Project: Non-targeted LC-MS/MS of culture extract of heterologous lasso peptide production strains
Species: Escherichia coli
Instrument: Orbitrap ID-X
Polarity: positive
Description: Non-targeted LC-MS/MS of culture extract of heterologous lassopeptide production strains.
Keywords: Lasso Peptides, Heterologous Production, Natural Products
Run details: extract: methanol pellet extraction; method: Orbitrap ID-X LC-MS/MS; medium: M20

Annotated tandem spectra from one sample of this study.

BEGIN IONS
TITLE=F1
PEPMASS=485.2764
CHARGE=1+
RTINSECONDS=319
201.1386 100 C13H17N2+
132.0806 75 C9H10N+
257.1284 58 C15H17N2O2+
229.1336 37 C14H17N2O+
84.0806 33 C5H10N+
241.1548 26 C12H21N2O3+
70.0649 8 C4H8N+
105.0698 3
END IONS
Ion formula C26H37N4O5+; adduct and structure open. Likely class: Carboxylic acids and derivatives.

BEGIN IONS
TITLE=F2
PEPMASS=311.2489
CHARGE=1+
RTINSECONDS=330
106.0650 100 C7H8N+
162.1277 90 C11H16N+
199.1231 34 C13H15N2+
255.1856 14 C17H23N2+ loss of C4H8
225.1390 12 C15H17N2+ loss of C6H14
311.2491 5 precursor
END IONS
Ion formula C21H31N2+; adduct and structure open.

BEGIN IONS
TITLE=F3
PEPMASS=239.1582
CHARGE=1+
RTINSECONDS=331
157.0795 100 C7H13N2S+ loss of C6H10
239.1579 58 precursor
55.0542 26 C4H7+
98.0963 20 C6H12N+
83.0855 13 C6H11+
81.0698 11 C6H9+
77.0167 8
55.9344 7
94.0289 4
171.9223 4
END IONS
Ion C13H23N2S+, likely [M+H]+ of C13H22N2S; structure open.

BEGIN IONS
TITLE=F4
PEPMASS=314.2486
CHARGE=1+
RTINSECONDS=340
91.0541 100 C7H7+
222.1861 22
314.2491 17 precursor
58.0651 16 C3H8N+
255.0277 3
END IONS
Ion formula C21H32NO+; adduct and structure open.

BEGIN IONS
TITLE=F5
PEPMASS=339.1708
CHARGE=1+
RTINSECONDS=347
160.0759 100 C10H10NO+
150.0915 47 C9H12NO+
158.0603 39 C10H8NO+
307.1456 16
135.0805 16 C9H11O+
289.1349 16
107.0491 12 C7H7O+
122.0601 12 C7H8NO+
261.1032 10
290.1188 7
END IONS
Ion C20H23N2O3+, likely [M+H]+ of C20H22N2O3; structure open.

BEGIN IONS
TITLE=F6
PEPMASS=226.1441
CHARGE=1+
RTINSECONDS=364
138.0550 100 C7H8NO2+ loss of C5H12O
57.0698 82 C4H9+
194.1178 59 C11H16NO2+ loss of CH4O
110.0600 23 C6H8NO+
96.0443 13 C5H6NO+
166.1225 13 C10H16NO+ loss of C2H4O2
67.0540 7 C5H7+
134.0960 4
91.0543 3
END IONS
Ion C12H20NO3+, likely [M+H]+ of C12H19NO3; structure open.

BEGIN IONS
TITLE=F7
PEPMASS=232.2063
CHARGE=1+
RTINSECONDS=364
91.0541 100 C7H7+
58.0650 24 C3H8N+
140.1434 14 C9H18N+ loss of C7H8
232.2069 8 precursor
END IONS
Ion formula C16H26N+; adduct and structure open.

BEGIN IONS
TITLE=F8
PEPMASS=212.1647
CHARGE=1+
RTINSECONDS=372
55.0541 100 C4H7+
69.0697 96 C5H9+
83.0853 78 C6H11+
81.0697 77 C6H9+
93.0697 68 C7H9+
67.0540 53 C5H7+
149.1325 46
166.1592 43
107.0854 41 C8H11+
57.0698 36 C4H9+
END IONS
Level 3: related to the [M+H]+ ion of Azacyclotridecan-2-one, O=C1CCCCCCCCCCCN1, with +O -H2 (+13.9793 Da). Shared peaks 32, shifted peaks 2. Ion C12H22NO2+, neutral C12H21NO2. Suggests CH2 oxidized to a carbonyl. The scaffold is a hypothesis.

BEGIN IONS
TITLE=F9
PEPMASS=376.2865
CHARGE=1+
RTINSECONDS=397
91.0541 100 C7H7+
376.2864 44 precursor
284.2231 26
268.2299 4
END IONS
Ion formula C23H38NO3+; adduct and structure open.

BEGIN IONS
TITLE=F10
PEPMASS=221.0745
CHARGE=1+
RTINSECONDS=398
221.0745 100 precursor
177.0479 51 C9H9N2S+ loss of C2H4O
136.0213 28 C7H6NS+ (*c1nc2ccccc2s1)
150.0371 24 C8H8NS+ loss of C3H5NO
109.0104 8 C6H5S+
117.0567 4
174.9854 4
91.0538 4 C7H7+
54.9981 3
END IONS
C11H12N2OS, seen as [M+H]+; assigned to 2-(4-Morpholinyl)benzothiazole, c1ccc2sc(N3CCOCC3)nc2c1. Likely class: Benzothiazoles.
Candidates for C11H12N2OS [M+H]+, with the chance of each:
  2-(4-Morpholinyl)benzothiazole, c1ccc2sc(N3CCOCC3)nc2c1 0.92
  something else 0.08

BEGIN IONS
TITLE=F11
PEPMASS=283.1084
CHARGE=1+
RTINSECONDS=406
238.0505 100 C14H8NO3+ loss of C2H7N
130.0287 99
283.1088 85 precursor
266.0822 77
133.0284 39 C8H5O2+
237.0666 27 C14H9N2O2+ loss of C2H6O
94.0413 26 C6H6O+•
108.0443 21 C6H6NO+
81.0333 20 C5H5O+
122.0726 20 C8H10O+•
END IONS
Ion C16H15N2O3+, likely [M+H]+ of C16H14N2O3; structure open.

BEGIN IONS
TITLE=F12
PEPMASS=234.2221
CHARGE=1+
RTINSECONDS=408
91.0539 100 C7H7+
58.0649 28 C3H8N+
142.1588 17 C9H20N+ loss of C7H8
234.2219 14 precursor
END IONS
Ion C16H28N+, likely [M+H]+ of C16H27N; structure open. Likely class: Benzene and substituted derivatives.

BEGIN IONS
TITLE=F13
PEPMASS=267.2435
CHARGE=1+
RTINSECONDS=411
267.2433 100 precursor
107.0488 37 C7H7O+
85.0757 32 C4H9N2+
71.0852 6 C5H11+
123.0788 6
91.0540 5 C7H7+
124.0863 4
71.0490 4 C4H7O+
83.0490 4 C5H7O+
55.0541 3 C4H7+
END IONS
Level 4: C16H30N2O | [M+H]+.

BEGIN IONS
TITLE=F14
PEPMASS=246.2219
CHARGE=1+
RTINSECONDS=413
91.0541 100 C7H7+
58.0650 29 C3H8N+
154.1591 17 C10H20N+ loss of C7H8
246.2227 10 precursor
END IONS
Ion formula C17H28N+; adduct and structure open.

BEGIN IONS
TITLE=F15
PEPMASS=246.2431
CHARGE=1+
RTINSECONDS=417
246.2430 100 precursor
88.0753 77
70.0648 46
106.0859 45
57.0697 31 C4H9+
102.0910 22
228.2323 12 C14H30NO+ loss of H2O
71.0852 4 C5H11+
85.1007 3
62.0598 2
END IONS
Ion formula C14H32NO2+; adduct and structure open.

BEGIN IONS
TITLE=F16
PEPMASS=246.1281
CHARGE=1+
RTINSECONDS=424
91.0541 100 C7H7+
246.1286 76 precursor
70.0649 14 C4H8N+
160.0756 14
121.0845 11
142.0647 8 C10H8N+
54.9194 6
103.1390 6
END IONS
Ion formula C18H16N+; adduct and structure open.
Candidates, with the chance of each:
  1-benzyl-4-phenylpyridin-1-ium, c1ccc(C[n+]2ccc(-c3ccccc3)cc2)cc1 as [M]+ 0.13
  3-phenyl-1-quinolin-2-ylpropan-1-ol, OC(CCc1ccccc1)c1ccc2ccccc2n1 as [M+H-H2O]+ 0.04
  something else 0.83

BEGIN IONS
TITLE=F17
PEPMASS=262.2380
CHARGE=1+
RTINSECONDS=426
214.2167 100 C13H28NO+ loss of CH4O2
88.0756 78 C4H10NO+
262.2377 71 precursor
56.0495 48 C3H6N+
74.0599 44 C3H8NO+
58.0651 32 C3H8N+
57.0699 27 C4H9+
122.0811 27 C4H12NO3+
118.0862 23 C5H12NO2+
86.0599 9 C4H8NO+
END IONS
Ion formula C14H32NO3+; adduct and structure open.

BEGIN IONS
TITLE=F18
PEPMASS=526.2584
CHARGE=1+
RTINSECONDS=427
219.1749 100 C15H23O+
308.0926 34
179.0489 26
162.0223 14 C5H8NO3S+
76.0215 10 C2H6NS+
233.0607 9
494.2029 5
89.0596 5
108.1040 4
344.2552 4
END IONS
Ion C25H40N3O7S+, likely [M+H]+ of C25H39N3O7S; structure open.
Candidates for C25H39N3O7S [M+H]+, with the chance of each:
  CC(C)(C)c1cc(CSCC(NC(=O)CCC(N)C(=O)O)C(=O)NCC(=O)O)cc(C(C)(C)C)c1O 0.30
  something else 0.70

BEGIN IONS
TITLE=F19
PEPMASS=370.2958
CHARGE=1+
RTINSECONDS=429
72.0806 100 C4H10N+
123.1168 23 C9H15+
370.2971 19 precursor
81.0697 13 C6H9+
98.0963 6 C6H12N+
121.0650 3
227.1269 3
END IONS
Level 2: Methyl 1,2,2,6,6-pentamethyl-4-piperidinyl sebacate | C21H39NO4 | [M+H]+ | C1C(OC(=O)CCCCCCCCC(=O)OC)CC(C)(C)N(C)C1(C)C

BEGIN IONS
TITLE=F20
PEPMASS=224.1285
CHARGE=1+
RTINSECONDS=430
137.0835 100 C8H11NO+•
109.0520 53 C6H7NO+•
164.1071 32 C10H14NO+ loss of C2H4O2
108.0442 23 C6H6NO+
136.0757 6 C8H10NO+ loss of C4H8O2
END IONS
Ion formula C12H18NO3+; adduct and structure open. Likely class: Carboxylic acids and derivatives.

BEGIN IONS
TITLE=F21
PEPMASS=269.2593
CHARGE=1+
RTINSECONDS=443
85.0759 100 C4H9N2+
269.2596 71 precursor
69.0696 11 C5H9+
136.0608 6
137.0651 5
185.9940 5
57.0700 5 C4H9+
110.9707 4
END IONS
Ion formula C16H33N2O+; adduct and structure open.

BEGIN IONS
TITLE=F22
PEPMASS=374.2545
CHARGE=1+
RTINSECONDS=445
144.0657 100 C6H10NO3+
126.0550 32 C6H8NO2+
96.0443 32 C5H6NO+
308.2241 13
84.0443 10 C4H6NO+
109.0283 6 C6H5O2+
69.0697 5 C5H9+
290.2136 5
83.0856 5 C6H11+
98.0599 5 C5H8NO+
END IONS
Ion formula C19H36NO6+; adduct and structure open.

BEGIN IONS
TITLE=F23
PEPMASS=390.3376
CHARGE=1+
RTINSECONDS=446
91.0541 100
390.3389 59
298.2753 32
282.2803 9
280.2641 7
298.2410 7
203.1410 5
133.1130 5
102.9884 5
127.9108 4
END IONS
No confident match or formula.

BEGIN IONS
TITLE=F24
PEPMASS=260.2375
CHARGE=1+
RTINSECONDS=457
91.0547 100 C7H7+
58.0654 31 C3H8N+
168.1760 21
260.2399 15 precursor
END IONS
Ion C18H30N+, likely [M+H]+ of C18H29N; structure open.
Candidates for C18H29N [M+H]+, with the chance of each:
  N-benzyl-5-cyclohexylpentan-1-amine, c1ccc(CNCCCCCC2CCCCC2)cc1 0.06
  N-benzyl-N-methyldec-9-en-1-amine, C=CCCCCCCCCN(C)Cc1ccccc1 0.04
  something else 0.90

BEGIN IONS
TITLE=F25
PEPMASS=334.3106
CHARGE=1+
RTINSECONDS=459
91.0541 100 C7H7+
334.3117 29 precursor
242.2487 27
END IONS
Ion formula C22H40NO+; adduct and structure open. Likely class: Benzene and substituted derivatives.

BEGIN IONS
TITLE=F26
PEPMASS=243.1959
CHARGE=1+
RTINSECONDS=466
57.0698 100 C4H9+
95.0854 55 C7H11+
57.0334 52 C3H5O+
71.0854 22 C5H11+
81.0698 21 C6H9+
85.1010 18 C6H13+
67.0541 17 C5H7+
109.1013 15 C8H13+
55.0540 15 C4H7+
103.0753 11 C5H11O2+
END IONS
Ion formula C14H27O3+; adduct and structure open. Likely class: Glycerolipids.

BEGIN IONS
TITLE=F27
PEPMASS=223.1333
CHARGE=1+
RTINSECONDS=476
57.0698 100 C4H9+
81.0698 26 C6H9+
223.1338 16 precursor
177.1278 13 C12H17O+ loss of CH2O2
68.9970 13 C3HO2+
97.0647 12 C6H9O+
149.0600 10 C9H9O2+ loss of C4H10O
69.0697 10 C5H9+
159.1173 6 C12H15+ loss of CH2O2 + H2O
93.0698 6 C7H9+
END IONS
Ion formula C13H19O3+; adduct and structure open.

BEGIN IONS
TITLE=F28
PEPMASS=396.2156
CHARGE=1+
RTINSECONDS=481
255.1962 100 C15H27O3+
163.1485 32 C12H19+
181.1596 16
121.1012 15 C9H13+
155.0102 15 C3H8O5P+
97.0649 13 C6H9O+
129.0548 12 C6H9O3+
224.2010 12 C14H26NO+
95.0854 11 C7H11+
97.1011 11 C7H13+
END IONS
[M+H]+ of LPE 12:1, C17H34NO7P (rule-based lipid annotation). Double-bond position and branching are not determined.

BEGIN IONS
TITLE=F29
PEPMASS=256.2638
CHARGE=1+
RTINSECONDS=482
256.2643 100 precursor
57.0698 64 C4H9+
71.0854 34 C5H11+
81.0697 33 C6H9+
67.0541 20 C5H7+
55.0542 14 C4H7+
123.1167 12 C9H15+
95.0857 10 C7H11+
211.2069 8
141.1276 8 C9H17O+
END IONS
Ion C16H34NO+, likely [M+H]+ of C16H33NO; structure open.

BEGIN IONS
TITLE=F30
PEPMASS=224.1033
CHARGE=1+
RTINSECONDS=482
81.0703 100 C6H9+
144.0415 61
141.0669 50
101.0351 48 C3H5N2O2+
79.0546 39 C6H7+
58.0291 19 C2H4NO+
82.0292 15 C4H4NO+
98.0607 15 C5H8NO+
56.0135 15 C2H2NO+
84.0448 11 C4H6NO+
END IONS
Ion C10H14N3O3+, likely [M+H]+ of C10H13N3O3; structure open.
